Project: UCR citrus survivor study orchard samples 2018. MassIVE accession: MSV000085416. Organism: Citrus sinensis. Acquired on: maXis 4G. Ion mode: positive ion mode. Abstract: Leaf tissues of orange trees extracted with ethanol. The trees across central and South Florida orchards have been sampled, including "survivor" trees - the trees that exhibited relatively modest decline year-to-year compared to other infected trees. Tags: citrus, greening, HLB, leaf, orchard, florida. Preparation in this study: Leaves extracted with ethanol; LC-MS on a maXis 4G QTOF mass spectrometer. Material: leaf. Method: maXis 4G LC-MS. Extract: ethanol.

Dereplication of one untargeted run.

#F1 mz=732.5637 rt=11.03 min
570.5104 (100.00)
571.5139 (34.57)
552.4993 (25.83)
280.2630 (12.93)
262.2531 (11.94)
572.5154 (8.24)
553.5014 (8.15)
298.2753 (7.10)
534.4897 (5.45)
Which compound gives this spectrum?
Likely formula C40H77NO10 ([M+H]+, ion C40H78NO10+). Estimated probability 0.96.

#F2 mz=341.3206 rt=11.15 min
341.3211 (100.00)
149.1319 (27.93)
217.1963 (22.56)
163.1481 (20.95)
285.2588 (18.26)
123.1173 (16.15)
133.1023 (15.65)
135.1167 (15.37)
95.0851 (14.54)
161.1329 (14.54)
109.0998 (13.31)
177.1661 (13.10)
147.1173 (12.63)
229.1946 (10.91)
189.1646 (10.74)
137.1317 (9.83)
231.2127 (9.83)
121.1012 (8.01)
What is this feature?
Composition C25H41+; not identified further. Estimated probability 1.00.

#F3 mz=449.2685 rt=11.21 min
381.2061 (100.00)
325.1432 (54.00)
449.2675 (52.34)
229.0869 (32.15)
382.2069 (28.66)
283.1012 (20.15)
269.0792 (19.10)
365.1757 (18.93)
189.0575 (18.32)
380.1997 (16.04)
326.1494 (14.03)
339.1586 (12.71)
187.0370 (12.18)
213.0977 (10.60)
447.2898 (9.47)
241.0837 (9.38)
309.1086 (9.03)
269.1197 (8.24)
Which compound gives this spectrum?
Composition C29H37O4+; not identified further. Estimated probability 0.94.
Possible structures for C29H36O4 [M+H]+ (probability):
- CC(C)=CCCC(C)=CCc1cc(C=Cc2cc(O)c(CC=C(C)C)c(O)c2)cc(O)c1O (15%)
- none of these (85%)

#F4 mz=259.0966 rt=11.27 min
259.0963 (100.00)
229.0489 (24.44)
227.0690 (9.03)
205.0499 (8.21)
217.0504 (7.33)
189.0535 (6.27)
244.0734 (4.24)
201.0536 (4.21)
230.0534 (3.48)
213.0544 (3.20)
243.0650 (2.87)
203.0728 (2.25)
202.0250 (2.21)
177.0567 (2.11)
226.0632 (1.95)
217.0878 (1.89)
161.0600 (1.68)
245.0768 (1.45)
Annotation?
Composition C15H15O4+; not identified further. Class: Coumarins and derivatives. Estimated probability 1.00.

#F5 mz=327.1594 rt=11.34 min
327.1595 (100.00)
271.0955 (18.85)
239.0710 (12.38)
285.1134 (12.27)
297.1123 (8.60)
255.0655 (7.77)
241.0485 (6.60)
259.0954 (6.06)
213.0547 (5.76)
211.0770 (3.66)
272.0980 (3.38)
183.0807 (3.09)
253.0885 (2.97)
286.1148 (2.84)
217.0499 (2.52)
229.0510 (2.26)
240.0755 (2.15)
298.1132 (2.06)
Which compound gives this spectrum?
Likely formula C20H22O4 ([M+H]+, ion C20H23O4+). Estimated probability 0.98.
Possible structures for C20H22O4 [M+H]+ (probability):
- Dentatin, C=CC(C)(C)c1c2c(c(OC)c3ccc(=O)oc13)C=CC(C)(C)O2 (29%)
- C=CC(C)(C)c1c(OC)c2c(c3ccc(=O)oc13)OC(C)(C)C=C2 (17%)
- none of these (54%)

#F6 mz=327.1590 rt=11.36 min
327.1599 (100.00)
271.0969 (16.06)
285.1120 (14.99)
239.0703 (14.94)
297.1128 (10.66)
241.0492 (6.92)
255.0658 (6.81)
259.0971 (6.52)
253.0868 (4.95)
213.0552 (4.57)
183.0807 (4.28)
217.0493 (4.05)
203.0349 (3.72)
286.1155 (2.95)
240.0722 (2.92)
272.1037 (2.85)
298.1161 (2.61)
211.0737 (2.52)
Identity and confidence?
Likely formula C20H22O4 ([M+H]+, ion C20H23O4+). Estimated probability 0.98.
Possible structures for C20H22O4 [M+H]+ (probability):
- Dentatin, C=CC(C)(C)c1c2c(c(OC)c3ccc(=O)oc13)C=CC(C)(C)O2 (29%)
- C=CC(C)(C)c1c(OC)c2c(c3ccc(=O)oc13)OC(C)(C)C=C2 (17%)
- none of these (54%)

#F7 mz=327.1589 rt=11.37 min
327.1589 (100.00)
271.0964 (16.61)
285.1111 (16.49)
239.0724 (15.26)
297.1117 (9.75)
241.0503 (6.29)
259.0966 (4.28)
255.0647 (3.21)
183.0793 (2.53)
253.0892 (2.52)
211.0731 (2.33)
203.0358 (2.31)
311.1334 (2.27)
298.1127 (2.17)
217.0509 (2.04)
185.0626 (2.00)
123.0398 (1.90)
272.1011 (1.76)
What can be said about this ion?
Likely formula C20H22O4 ([M+H]+, ion C20H23O4+). Estimated probability 0.97.
Possible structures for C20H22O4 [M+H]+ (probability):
- Dentatin, C=CC(C)(C)c1c2c(c(OC)c3ccc(=O)oc13)C=CC(C)(C)O2 (29%)
- C=CC(C)(C)c1c(OC)c2c(c3ccc(=O)oc13)OC(C)(C)C=C2 (17%)
- none of these (54%)

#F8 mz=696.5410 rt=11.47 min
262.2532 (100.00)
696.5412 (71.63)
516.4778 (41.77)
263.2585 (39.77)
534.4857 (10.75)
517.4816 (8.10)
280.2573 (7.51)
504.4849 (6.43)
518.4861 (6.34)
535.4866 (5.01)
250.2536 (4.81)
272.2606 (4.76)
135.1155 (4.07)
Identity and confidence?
Likely formula C40H73NO8 ([M+H]+, ion C40H74NO8+). Class: Sphingolipids. Estimated probability 0.96.

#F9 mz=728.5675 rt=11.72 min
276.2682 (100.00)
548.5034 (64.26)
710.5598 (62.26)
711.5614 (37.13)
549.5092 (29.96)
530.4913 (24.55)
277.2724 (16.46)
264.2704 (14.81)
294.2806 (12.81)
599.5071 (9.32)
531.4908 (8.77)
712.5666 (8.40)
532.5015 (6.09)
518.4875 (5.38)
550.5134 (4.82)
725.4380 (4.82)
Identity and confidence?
Lipid HexCer 35:2;O3 (C41H77NO9, [M+H]+); chains and positions are not fixed. Estimated probability 0.96.

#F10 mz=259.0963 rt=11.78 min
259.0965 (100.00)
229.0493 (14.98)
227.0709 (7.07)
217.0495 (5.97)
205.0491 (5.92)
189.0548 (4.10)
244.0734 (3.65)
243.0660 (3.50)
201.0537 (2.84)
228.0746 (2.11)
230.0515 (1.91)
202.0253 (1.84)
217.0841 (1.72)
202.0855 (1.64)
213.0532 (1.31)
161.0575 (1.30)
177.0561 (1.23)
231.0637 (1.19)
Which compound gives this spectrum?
Composition C15H15O4+; not identified further. Estimated probability 1.00.

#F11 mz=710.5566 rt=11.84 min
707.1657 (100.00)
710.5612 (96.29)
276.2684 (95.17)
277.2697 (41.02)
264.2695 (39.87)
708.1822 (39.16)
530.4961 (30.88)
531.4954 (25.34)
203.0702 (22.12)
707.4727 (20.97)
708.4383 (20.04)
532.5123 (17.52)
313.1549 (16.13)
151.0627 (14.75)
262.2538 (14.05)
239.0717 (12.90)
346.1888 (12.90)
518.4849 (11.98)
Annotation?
hexosylceramide; HexCer 35:3;O2; C41H75NO8; [M+H]+.

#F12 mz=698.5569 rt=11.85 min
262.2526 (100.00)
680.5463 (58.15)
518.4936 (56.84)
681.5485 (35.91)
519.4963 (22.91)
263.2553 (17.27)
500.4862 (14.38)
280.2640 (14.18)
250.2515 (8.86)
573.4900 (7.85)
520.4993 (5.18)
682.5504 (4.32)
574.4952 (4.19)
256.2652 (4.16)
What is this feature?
Likely formula C40H75NO8 ([M+H]+, ion C40H76NO8+). Estimated probability 0.97.
